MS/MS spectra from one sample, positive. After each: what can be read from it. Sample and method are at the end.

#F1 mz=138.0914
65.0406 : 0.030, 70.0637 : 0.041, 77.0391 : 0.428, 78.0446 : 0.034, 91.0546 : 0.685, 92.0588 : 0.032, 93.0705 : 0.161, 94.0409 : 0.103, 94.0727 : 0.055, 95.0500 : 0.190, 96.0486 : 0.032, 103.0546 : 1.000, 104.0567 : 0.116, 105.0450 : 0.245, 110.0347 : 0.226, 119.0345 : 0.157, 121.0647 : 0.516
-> The ion is C8H12NO+. Class: Benzene and substituted derivatives. Elutes at 0.4 min.

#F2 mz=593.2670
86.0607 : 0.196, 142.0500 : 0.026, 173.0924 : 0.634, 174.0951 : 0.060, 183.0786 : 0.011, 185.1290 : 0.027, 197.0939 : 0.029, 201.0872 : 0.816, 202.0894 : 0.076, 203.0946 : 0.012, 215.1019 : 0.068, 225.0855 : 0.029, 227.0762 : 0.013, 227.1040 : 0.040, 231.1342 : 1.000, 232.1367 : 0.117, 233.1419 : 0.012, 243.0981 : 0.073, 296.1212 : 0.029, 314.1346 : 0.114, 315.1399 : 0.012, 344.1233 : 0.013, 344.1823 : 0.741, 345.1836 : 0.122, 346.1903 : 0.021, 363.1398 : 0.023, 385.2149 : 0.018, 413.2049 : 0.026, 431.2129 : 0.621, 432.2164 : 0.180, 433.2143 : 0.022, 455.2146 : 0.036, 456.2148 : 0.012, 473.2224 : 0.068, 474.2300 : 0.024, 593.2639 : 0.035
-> C24H41N4O13+; most likely C24H40N4O13 as [M+H]+. No structure assigned. Elutes at 0.4 min.
Possible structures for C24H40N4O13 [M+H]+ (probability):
  CC(C)C(NC(=O)C1CC(O)CN1C(=O)C1CC(O)CN1C(=O)C(N)COC1OC(CO)C(O)C(O)C1O)C(=O)O (in silico): 0.14
  something else: 0.86

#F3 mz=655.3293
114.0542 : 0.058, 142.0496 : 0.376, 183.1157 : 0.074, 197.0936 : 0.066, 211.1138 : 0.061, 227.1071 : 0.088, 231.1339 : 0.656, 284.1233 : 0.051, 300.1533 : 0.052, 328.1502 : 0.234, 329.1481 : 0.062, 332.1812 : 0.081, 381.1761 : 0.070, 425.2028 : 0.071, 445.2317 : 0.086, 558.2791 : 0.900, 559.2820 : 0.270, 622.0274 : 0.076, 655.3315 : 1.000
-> C29H47N6O11+; most likely C29H46N6O11 as [M+H]+. No structure assigned. Elutes at 1.1 min.
Possible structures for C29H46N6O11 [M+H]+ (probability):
  CC(C)C(NC(=O)C1CC(O)CN1C(=O)C(NC(=O)C1CC(O)CN1C(=O)C1CC(O)CN1C(=O)C1CCCN1)C(C)O)C(=O)O (in silico): 0.16
  something else: 0.84

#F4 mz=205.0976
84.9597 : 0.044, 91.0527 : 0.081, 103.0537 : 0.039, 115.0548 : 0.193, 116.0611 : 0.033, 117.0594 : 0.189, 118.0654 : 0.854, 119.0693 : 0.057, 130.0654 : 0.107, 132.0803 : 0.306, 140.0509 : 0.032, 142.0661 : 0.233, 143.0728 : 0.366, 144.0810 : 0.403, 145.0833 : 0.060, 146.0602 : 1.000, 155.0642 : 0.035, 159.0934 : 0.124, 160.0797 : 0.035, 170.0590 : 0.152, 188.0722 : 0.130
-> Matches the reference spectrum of Tryptophan. Formula C11H12N2O2, ion [M+H]+, structure NC(Cc1c[nH]c2ccccc12)C(=O)O. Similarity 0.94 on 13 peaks. Elutes at 1.2 min.

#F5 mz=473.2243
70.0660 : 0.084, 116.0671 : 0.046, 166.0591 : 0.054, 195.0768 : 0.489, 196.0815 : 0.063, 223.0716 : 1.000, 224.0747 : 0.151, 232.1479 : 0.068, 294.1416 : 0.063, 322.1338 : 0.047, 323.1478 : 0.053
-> C19H31F2N8O2S+ fits the precursor and fragments; [M+H]+ of C19H30F2N8O2S. Structure not assigned. Elutes at 1.4 min.

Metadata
Organism or sample type: Acinonyx jubatus
MS platform: maXis
Preparation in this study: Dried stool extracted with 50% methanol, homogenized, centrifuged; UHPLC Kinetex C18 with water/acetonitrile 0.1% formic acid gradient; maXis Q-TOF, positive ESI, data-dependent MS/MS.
Health: healthy
Material: feces
Study: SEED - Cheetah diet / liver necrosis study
